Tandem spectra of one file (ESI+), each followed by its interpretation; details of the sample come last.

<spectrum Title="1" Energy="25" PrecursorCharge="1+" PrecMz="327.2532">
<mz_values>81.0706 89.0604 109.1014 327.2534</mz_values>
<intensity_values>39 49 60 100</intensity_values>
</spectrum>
Ion formula C19H35O4+; adduct and structure open. tR 1304 s.
Assigned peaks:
- 327.2534: C19H35O4+ precursor
- 109.1014: C8H13+
- 81.0706: C6H9+
Possible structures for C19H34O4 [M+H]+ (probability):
- Avocadyne Acetate, C#CCCCCCCCCCCCC(O)CC(O)COC(C)=O 0.12
- 1,2-dihydroxyheptadec-16-yn-4-yl acetate, C#CCCCCCCCCCCCC(CC(O)CO)OC(C)=O 0.07
- Avocadyne 2-acetate, C#CCCCCCCCCCCCC(O)CC(CO)OC(C)=O 0.06
- other 0.75

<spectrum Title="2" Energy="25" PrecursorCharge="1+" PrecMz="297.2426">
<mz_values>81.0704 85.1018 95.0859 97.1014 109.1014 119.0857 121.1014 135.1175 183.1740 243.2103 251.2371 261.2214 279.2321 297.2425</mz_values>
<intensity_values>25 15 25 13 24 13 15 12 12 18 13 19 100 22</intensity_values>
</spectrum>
Ion formula C18H33O3+; adduct and structure open. tR 1311 s.
Assigned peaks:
- 297.2425: C18H33O3+ precursor
- 279.2321: C18H31O2+ (H2O lost)
- 251.2371: C17H31O+ (CH2O2 lost)
- 135.1175: C10H15+
- 121.1014: C9H13+
- 119.0857: C9H11+
- 109.1014: C8H13+
- 97.1014: C7H13+
- 95.0859: C7H11+
- 85.1018: C6H13+
- 81.0704: C6H9+

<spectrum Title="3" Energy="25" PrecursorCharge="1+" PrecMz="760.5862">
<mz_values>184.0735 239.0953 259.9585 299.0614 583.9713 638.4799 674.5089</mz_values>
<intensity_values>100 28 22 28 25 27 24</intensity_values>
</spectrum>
[M+H]+ of PC 34:1, C42H82NO8P (rule-based lipid annotation). Sum composition; the individual chains are not resolved. tR 1314 s.
Assigned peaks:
- 638.4799: C33H69NO8P+
- 239.0953: C15H13NO2+•
- 184.0735: C5H15NO4P+

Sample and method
Instrument: Thermo Q Exactive Orbitrap
Method: positive ion mode
Run type: pooled QC
Run details: chromatography: Reversed phase; ACQUITY UPLC CSH C18 (150 x 2.1mm,1.7um); sample source: Renal cancer cells (RCC4) Factor Value[Ion; material: Renal cancer cells (RCC4)
Study: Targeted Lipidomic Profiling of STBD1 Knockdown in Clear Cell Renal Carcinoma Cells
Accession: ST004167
